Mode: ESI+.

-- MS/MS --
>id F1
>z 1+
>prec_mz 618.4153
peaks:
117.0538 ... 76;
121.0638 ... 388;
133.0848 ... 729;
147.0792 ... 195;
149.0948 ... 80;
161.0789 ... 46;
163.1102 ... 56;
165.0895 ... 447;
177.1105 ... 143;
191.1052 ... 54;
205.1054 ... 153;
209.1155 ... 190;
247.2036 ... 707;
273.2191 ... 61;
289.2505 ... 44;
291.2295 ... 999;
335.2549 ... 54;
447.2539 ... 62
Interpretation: Likely formula C32H56O10 ([M+NH4]+, ion C32H60NO10+). (p = 0.92). RT = 15.8 min.
Peak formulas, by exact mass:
  m/z 117.0538 C5H9O3+
  m/z 121.0638 C8H9O+
  m/z 133.0848 C6H13O3+
  m/z 147.0792 C10H11O+
  m/z 149.0948 C10H13O+
  m/z 161.0789 C7H13O4+
  m/z 163.1102 C11H15O+
  m/z 165.0895 C10H13O2+
  m/z 177.1105 C8H17O4+
  m/z 191.1052 C12H15O2+
  m/z 205.1054 C9H17O5+
  m/z 209.1155 C12H17O3+
  m/z 247.2036 C17H27O+
  m/z 273.2191 C19H29O+
  m/z 289.2505 C20H33O+
  m/z 291.2295 C19H31O2+
  m/z 335.2549 C21H35O3+
  m/z 447.2539 C22H39O9+
Ranked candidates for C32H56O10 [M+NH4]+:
  0.48 CCCCCCCCCc1ccc(OCCOCCOCCOCCOCCOCCOCCOCCC(=O)O)cc1
  0.06 CCCCCCCCCc1ccc(OCCOCCOCCOCCOCCOCCOCCOCC(=O)OC)cc1
  0.46 something else

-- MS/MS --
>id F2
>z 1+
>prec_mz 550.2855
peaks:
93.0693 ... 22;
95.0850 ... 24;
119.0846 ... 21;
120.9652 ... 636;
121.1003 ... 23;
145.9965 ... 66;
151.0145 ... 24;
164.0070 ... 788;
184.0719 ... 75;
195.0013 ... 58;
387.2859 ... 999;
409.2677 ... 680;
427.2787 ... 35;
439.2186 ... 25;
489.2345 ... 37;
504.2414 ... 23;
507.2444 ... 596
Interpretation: Composition C27H46NNaO7P+; not identified further. Likely class: Glycerophospholipids. (p = 0.96). RT = 16.4 min.
Peak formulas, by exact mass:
  m/z 145.9965 C2H6NNaO3P+
  m/z 164.0070 C2H8NNaO4P+
  m/z 195.0013 C3H9NaO6P+
  m/z 387.2859 C25H39O3+
  m/z 409.2677 C25H38NaO3+
  m/z 507.2444 C25H41NaO7P+ (loss of C2H5N)

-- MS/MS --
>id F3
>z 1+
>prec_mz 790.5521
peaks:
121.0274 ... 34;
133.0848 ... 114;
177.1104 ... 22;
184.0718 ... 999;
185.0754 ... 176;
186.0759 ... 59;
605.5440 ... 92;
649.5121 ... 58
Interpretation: Likely formula C42H80NO10P ([M+H]+, ion C42H81NO10P+). Likely class: Glycerophospholipids. (p = 0.91). RT = 16.6 min.
Peak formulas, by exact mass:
  m/z 184.0718 C5H15NO4P+
  m/z 605.5440 C39H73O4+
  m/z 649.5121 C36H74O7P+

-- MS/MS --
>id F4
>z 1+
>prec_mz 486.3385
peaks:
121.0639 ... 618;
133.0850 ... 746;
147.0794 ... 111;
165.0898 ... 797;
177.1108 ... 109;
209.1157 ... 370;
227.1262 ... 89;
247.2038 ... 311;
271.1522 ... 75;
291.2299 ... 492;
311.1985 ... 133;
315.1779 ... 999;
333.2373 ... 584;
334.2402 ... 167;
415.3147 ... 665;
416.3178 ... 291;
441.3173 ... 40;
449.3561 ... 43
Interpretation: Likely formula C26H44O7 ([M+NH4]+, ion C26H48NO7+). (p = 0.93). RT = 16.8 min.
Peak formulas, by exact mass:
  m/z 121.0639 C8H9O+
  m/z 147.0794 C10H11O+
  m/z 165.0898 C10H13O2+
  m/z 209.1157 C12H17O3+
  m/z 227.1262 C12H19O4+
  m/z 247.2038 C17H27O+
  m/z 271.1522 C14H23O5+
  m/z 291.2299 C19H31O2+
  m/z 315.1779 C16H27O6+
Ranked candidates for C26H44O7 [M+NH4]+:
  0.26 CCCCCCCCCc1ccc(OCCOCCOCCOCCOCCC(=O)O)cc1
  0.74 something else

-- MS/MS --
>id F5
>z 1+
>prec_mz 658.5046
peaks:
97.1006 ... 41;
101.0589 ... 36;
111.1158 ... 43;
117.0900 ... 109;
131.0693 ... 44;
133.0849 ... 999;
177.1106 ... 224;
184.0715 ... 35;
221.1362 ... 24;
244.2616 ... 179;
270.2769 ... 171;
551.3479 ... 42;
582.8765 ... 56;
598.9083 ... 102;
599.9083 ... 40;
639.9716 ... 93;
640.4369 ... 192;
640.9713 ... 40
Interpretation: Likely formula C33H68O11 ([M+NH4]+, ion C33H72NO11+). (p = 0.90). RT = 18.0 min.
Peak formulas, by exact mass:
  m/z 97.1006 C7H13+
  m/z 111.1158 C8H15+
  m/z 117.0900 C6H13O2+
  m/z 131.0693 C6H11O3+
  m/z 133.0849 C6H13O3+
  m/z 177.1106 C8H17O4+
  m/z 244.2616 C15H34NO+
  m/z 270.2769 C17H36NO+
Ranked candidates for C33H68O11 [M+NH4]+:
  0.24 CC(C)CCCCCCCCCCOCCOCCOCCOCCOCCOCCOCCOCCOCCOCCO
  0.20 C13-Alcohol-10-ethoxylate, CCCCCCCCCCCCCOCCOCCOCCOCCOCCOCCOCCOCCOCCOCCO
  0.56 something else

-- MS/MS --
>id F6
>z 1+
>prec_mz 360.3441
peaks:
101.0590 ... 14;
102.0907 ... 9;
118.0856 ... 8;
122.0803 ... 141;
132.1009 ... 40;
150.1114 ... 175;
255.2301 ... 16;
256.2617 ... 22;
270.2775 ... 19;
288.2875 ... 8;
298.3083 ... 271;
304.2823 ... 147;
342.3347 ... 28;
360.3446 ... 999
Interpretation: Composition C21H46NO3+; not identified further. (p = 0.92). RT = 18.8 min.
Peak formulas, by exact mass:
  m/z 101.0590 C5H9O2+
  m/z 122.0803 C4H12NO3+
  m/z 132.1009 C6H14NO2+
  m/z 150.1114 C6H16NO3+
  m/z 256.2617 C16H34NO+
  m/z 270.2775 C17H36NO+ (loss of C4H10O2)
  m/z 298.3083 C19H40NO+ (loss of C2H6O2)
  m/z 304.2823 C17H38NO3+ (loss of C4H8)
  m/z 342.3347 C21H44NO2+ (loss of H2O)
  m/z 360.3446 C21H46NO3+ precursor
Ranked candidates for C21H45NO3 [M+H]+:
  0.12 CCCCCCCCCCCCCCCCC[N+]([O-])(CCO)CCO (in silico)
  0.88 something else

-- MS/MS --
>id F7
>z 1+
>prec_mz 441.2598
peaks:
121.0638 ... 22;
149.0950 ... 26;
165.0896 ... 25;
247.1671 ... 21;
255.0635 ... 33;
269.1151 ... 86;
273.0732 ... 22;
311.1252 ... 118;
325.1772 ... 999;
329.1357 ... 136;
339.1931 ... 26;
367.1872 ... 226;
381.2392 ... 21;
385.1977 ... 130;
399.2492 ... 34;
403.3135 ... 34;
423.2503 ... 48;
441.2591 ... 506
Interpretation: Composition C27H37O5+; not identified further. (p = 0.98). RT = 20.4 min.
Peak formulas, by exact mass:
  m/z 269.1151 C17H17O3+
  m/z 311.1252 C19H19O4+
  m/z 325.1772 C21H25O3+
  m/z 329.1357 C19H21O5+
  m/z 367.1872 C23H27O4+ (loss of C4H10O)
  m/z 385.1977 C23H29O5+ (loss of C4H8)
  m/z 423.2503 C27H35O4+ (loss of H2O)
  m/z 441.2591 C27H37O5+ precursor

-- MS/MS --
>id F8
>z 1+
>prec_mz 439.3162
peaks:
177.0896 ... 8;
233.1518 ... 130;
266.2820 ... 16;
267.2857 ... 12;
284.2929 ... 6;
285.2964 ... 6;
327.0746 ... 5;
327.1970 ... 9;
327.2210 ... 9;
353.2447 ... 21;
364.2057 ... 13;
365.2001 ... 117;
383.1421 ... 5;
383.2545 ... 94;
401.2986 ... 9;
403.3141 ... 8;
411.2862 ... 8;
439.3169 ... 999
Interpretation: Likely formula C29H42O3 ([M+H]+, ion C29H43O3+). (p = 0.97). RT = 21.1 min.
Peak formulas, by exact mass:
  m/z 177.0896 C11H13O2+
  m/z 233.1518 C15H21O2+
  m/z 353.2447 C24H33O2+ (loss of C5H10O)
  m/z 383.2545 C25H35O3+ (loss of C4H8)
  m/z 411.2862 C27H39O3+ (loss of C2H4)
  m/z 439.3169 C29H43O3+ precursor
Ranked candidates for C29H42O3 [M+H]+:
  0.24 bis(3,5-ditert-butyl-4-hydroxyphenyl)methanone, CC(C)(C)c1cc(C(=O)c2cc(C(C)(C)C)c(O)c(C(C)(C)C)c2)cc(C(C)(C)C)c1O
  0.17 (2,4-ditert-butylphenyl) 3,5-ditert-butyl-4-hydroxybenzoate, CC(C)(C)c1ccc(OC(=O)c2cc(C(C)(C)C)c(O)c(C(C)(C)C)c2)c(C(C)(C)C)c1
  0.05 bis(2,5-ditert-butyl-4-hydroxyphenyl)methanone, CC(C)(C)c1cc(C(=O)c2cc(C(C)(C)C)c(O)cc2C(C)(C)C)c(C(C)(C)C)cc1O
  0.03 bis(2,6-ditert-butyl-4-hydroxyphenyl)methanone, CC(C)(C)c1cc(O)cc(C(C)(C)C)c1C(=O)c1c(C(C)(C)C)cc(O)cc1C(C)(C)C
  0.03 bis(2,3-ditert-butyl-4-hydroxyphenyl)methanone, CC(C)(C)c1c(O)ccc(C(=O)c2ccc(O)c(C(C)(C)C)c2C(C)(C)C)c1C(C)(C)C
  0.48 something else

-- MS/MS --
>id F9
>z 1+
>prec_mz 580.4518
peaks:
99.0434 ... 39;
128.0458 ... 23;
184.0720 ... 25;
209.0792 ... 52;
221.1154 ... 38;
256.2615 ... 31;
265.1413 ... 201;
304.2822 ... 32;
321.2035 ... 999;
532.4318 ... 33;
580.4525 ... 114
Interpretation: Formula only (level 4): C34H58O6, [M+NH4]+. RT = 21.2 min.
Peak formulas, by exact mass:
  m/z 209.0792 C11H13O4+
  m/z 265.1413 C15H21O4+
  m/z 321.2035 C19H29O4+
  m/z 580.4525 C34H62NO6+ precursor

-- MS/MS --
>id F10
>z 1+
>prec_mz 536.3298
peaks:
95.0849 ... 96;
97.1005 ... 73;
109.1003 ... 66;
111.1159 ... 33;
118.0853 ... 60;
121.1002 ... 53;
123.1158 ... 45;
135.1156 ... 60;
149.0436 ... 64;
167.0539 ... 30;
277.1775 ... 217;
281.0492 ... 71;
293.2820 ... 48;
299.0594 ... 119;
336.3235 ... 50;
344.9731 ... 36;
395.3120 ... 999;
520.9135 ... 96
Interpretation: Composition C26H51NO8P+; not identified further. (p = 1.00). RT = 22.1 min.
Peak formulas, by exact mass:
  m/z 95.0849 C7H11+
  m/z 97.1005 C7H13+
  m/z 109.1003 C8H13+
  m/z 118.0853 C5H12NO2+
  m/z 121.1002 C9H13+
  m/z 123.1158 C9H15+
  m/z 135.1156 C10H15+
  m/z 149.0436 C5H9O5+
  m/z 277.1775 C17H25O3+
  m/z 293.2820 C20H37O+
  m/z 336.3235 C22H42NO+
  m/z 395.3120 C24H43O4+

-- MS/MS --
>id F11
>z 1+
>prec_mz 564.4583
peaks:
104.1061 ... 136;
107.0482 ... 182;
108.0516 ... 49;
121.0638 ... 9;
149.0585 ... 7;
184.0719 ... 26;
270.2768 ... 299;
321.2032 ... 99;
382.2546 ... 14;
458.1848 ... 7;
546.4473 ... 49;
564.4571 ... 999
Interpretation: Formula C34H61NO5 ([M+H]+), rings plus double bonds: 5. No structure assigned. RT = 27.6 min.
Peak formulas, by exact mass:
  m/z 104.1061 C5H14NO+
  m/z 107.0482 C7H7O+
  m/z 270.2768 C17H36NO+
  m/z 321.2032 C19H29O4+
  m/z 382.2546 C21H36NO5+
  m/z 546.4473 C34H60NO4+ (loss of H2O)
  m/z 564.4571 C34H62NO5+ precursor

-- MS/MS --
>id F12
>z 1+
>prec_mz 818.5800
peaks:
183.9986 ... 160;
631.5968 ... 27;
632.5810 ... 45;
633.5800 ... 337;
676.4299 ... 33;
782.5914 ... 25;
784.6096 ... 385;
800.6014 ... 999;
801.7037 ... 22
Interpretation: Lipid: PS 38:1 (C44H84NO10P, [M+H]+). RT = 29.0 min.
Peak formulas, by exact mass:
  m/z 183.9986 C3H7NO6P+

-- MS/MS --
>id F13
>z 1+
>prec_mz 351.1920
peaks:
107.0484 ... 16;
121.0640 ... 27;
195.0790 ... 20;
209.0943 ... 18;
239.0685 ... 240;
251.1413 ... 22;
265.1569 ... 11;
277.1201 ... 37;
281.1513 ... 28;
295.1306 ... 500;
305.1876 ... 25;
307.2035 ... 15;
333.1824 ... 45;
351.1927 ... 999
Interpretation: Composition C23H27O3+; not identified further. (p = 0.99). RT = 29.8 min.
Peak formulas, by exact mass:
  m/z 121.0640 C8H9O+
  m/z 239.0685 C15H11O3+
  m/z 251.1413 C18H19O+
  m/z 277.1201 C19H17O2+ (loss of C4H10O)
  m/z 281.1513 C19H21O2+ (loss of C4H6O)
  m/z 295.1306 C19H19O3+ (loss of C4H8)
  m/z 305.1876 C22H25O+ (loss of CH2O2)
  m/z 333.1824 C23H25O2+ (loss of H2O)
  m/z 351.1927 C23H27O3+ precursor

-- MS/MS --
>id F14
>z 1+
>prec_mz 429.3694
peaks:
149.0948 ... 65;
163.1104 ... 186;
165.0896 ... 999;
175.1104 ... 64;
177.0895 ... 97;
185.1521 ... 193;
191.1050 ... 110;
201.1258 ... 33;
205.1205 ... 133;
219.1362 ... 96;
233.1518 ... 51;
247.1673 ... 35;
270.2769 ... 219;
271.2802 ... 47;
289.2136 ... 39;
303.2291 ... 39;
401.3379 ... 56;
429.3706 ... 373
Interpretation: Ion formula probably C29H49O2+. (p = 0.73). RT = 32.6 min.
Peak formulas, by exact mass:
  m/z 149.0948 C10H13O+
  m/z 163.1104 C11H15O+
  m/z 165.0896 C10H13O2+
  m/z 175.1104 C12H15O+
  m/z 177.0895 C11H13O2+
  m/z 185.1521 C11H21O2+
  m/z 191.1050 C12H15O2+
  m/z 205.1205 C13H17O2+
  m/z 219.1362 C14H19O2+
  m/z 233.1518 C15H21O2+
  m/z 401.3379 C27H45O2+ (loss of C2H4)
  m/z 429.3706 C29H49O2+ precursor

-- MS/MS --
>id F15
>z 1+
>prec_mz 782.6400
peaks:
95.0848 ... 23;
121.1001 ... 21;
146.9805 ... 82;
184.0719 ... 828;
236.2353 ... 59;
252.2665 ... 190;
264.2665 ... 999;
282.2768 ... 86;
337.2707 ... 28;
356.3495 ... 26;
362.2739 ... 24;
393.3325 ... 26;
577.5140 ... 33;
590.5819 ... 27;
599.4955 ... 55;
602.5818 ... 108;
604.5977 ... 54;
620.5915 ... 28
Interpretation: [M+H]+ of HexCer 18:1;O2/22:1, C46H87NO8 (rule-based lipid annotation). Double-bond positions are not determined. RT = 54.0 min.
Peak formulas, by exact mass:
  m/z 236.2353 C16H30N+
  m/z 252.2665 C17H34N+
  m/z 264.2665 C18H34N+
  m/z 282.2768 C18H36NO+
  m/z 602.5818 C40H76NO2+
  m/z 604.5977 C40H78NO2+

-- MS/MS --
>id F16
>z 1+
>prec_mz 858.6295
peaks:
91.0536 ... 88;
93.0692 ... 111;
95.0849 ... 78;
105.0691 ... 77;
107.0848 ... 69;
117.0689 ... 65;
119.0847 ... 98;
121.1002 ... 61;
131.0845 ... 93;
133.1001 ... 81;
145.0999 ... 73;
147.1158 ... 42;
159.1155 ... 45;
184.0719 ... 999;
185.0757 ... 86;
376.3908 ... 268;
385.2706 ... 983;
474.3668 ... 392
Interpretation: Composition C51H89NO7P+; not identified further. (p = 0.98). RT = 55.9 min.
Peak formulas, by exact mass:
  m/z 91.0536 C7H7+
  m/z 93.0692 C7H9+
  m/z 95.0849 C7H11+
  m/z 105.0691 C8H9+
  m/z 107.0848 C8H11+
  m/z 117.0689 C9H9+
  m/z 119.0847 C9H11+
  m/z 121.1002 C9H13+
  m/z 131.0845 C10H11+
  m/z 133.1001 C10H13+
  m/z 145.0999 C11H13+
  m/z 147.1158 C11H15+
  m/z 159.1155 C12H15+
  m/z 184.0719 C5H15NO4P+
  m/z 376.3908 C26H50N+
  m/z 385.2706 C25H37O3+
  m/z 474.3668 C26H53NO4P+

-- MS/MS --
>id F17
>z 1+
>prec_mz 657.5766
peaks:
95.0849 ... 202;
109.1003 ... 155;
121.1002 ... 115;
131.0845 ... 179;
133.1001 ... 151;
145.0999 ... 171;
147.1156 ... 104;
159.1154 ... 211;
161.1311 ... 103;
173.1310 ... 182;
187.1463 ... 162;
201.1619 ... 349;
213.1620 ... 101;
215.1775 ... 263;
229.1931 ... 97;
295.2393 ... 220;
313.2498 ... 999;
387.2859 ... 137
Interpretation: Composition C43H77O4+; not identified further. Likely class: Glycerolipids. (p = 1.00). RT = 57.5 min.
Peak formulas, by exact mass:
  m/z 95.0849 C7H11+
  m/z 109.1003 C8H13+
  m/z 121.1002 C9H13+
  m/z 131.0845 C10H11+
  m/z 133.1001 C10H13+
  m/z 145.0999 C11H13+
  m/z 147.1156 C11H15+
  m/z 159.1154 C12H15+
  m/z 161.1311 C12H17+
  m/z 173.1310 C13H17+
  m/z 187.1463 C14H19+
  m/z 201.1619 C15H21+
  m/z 213.1620 C16H21+
  m/z 215.1775 C16H23+
  m/z 229.1931 C17H25+
  m/z 295.2393 C22H31+
  m/z 313.2498 C22H33O+
  m/z 387.2859 C25H39O3+

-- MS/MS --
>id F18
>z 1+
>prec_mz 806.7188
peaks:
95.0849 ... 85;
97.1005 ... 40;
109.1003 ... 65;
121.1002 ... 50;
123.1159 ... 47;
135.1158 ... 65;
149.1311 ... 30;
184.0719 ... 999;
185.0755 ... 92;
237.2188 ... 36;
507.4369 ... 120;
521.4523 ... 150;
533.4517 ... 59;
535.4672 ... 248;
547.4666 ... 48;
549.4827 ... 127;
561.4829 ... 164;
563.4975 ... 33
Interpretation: Lipid: TG 47:2 (C50H92O6, [M+NH4]+). RT = 65.4 min.
Peak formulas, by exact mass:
  m/z 95.0849 C7H11+
  m/z 109.1003 C8H13+
  m/z 121.1002 C9H13+
  m/z 123.1159 C9H15+
  m/z 135.1158 C10H15+
  m/z 507.4369 C32H59O4+
  m/z 521.4523 C33H61O4+
  m/z 533.4517 C34H61O4+
  m/z 535.4672 C34H63O4+
  m/z 547.4666 C35H63O4+
  m/z 549.4827 C35H65O4+
  m/z 561.4829 C36H65O4+

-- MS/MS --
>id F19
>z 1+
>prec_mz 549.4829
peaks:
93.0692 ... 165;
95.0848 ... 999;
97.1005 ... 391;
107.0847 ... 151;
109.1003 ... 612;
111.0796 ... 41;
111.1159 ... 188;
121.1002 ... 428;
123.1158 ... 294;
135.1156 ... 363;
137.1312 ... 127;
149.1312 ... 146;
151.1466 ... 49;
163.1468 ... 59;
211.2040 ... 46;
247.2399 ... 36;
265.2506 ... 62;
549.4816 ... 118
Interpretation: Composition C35H65O4+; not identified further. (p = 0.99). RT = 66.0 min.
Peak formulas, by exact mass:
  m/z 93.0692 C7H9+
  m/z 95.0848 C7H11+
  m/z 97.1005 C7H13+
  m/z 107.0847 C8H11+
  m/z 109.1003 C8H13+
  m/z 111.0796 C7H11O+
  m/z 111.1159 C8H15+
  m/z 121.1002 C9H13+
  m/z 123.1158 C9H15+
  m/z 135.1156 C10H15+
  m/z 137.1312 C10H17+
  m/z 149.1312 C11H17+
  m/z 151.1466 C11H19+
  m/z 163.1468 C12H19+
  m/z 211.2040 C14H27O+
  m/z 265.2506 C18H33O+
  m/z 549.4816 C35H65O4+ precursor

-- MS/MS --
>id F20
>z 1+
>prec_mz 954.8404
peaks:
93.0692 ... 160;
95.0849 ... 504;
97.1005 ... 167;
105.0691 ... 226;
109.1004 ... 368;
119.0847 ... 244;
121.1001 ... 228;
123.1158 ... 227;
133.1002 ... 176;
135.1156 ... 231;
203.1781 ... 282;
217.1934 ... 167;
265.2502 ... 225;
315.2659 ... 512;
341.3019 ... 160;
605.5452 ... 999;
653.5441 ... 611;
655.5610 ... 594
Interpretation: triacylglycerol; TG 58:5; C61H108O6; [M+NH4]+. Only the total of carbons and double bonds is known. RT = 69.8 min.
Peak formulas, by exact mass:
  m/z 93.0692 C7H9+
  m/z 95.0849 C7H11+
  m/z 97.1005 C7H13+
  m/z 105.0691 C8H9+
  m/z 109.1004 C8H13+
  m/z 119.0847 C9H11+
  m/z 121.1001 C9H13+
  m/z 123.1158 C9H15+
  m/z 133.1002 C10H13+
  m/z 135.1156 C10H15+
  m/z 203.1781 C15H23+
  m/z 217.1934 C16H25+
  m/z 265.2502 C18H33O+
  m/z 315.2659 C22H35O+
  m/z 341.3019 C21H41O3+
  m/z 605.5452 C39H73O4+
  m/z 653.5441 C43H73O4+
  m/z 655.5610 C43H75O4+

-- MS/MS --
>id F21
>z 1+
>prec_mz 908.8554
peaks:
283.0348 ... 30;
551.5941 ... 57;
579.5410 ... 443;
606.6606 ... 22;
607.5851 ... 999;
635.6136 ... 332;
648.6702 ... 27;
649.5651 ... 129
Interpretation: Composition C57H114NO6+; not identified further. Likely class: Glycerolipids. (p = 1.00). RT = 74.6 min

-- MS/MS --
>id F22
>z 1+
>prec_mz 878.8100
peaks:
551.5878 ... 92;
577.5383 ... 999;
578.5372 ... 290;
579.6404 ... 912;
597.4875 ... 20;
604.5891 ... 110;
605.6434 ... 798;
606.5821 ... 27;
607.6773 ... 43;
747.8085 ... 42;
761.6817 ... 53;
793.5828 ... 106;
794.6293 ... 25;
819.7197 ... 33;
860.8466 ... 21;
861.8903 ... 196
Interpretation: Composition C55H108NO6+; not identified further. (p = 0.91). RT = 83.4 min.
Peak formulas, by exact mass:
  m/z 579.6404 C40H83O+

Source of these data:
Species: Homo sapiens
MS platform: LTQ Orbitrap Velos
Preparation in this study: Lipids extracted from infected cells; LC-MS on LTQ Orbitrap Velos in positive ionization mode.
Dose: MOI 5
Time: 48 h post-infection
Method: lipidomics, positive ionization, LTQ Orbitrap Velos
Treatment: icSARS-CoV delta ORF6 mutant infection
Strain: 2B4
Material: cells
Study: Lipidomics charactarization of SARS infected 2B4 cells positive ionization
Keywords: proteomics
Repository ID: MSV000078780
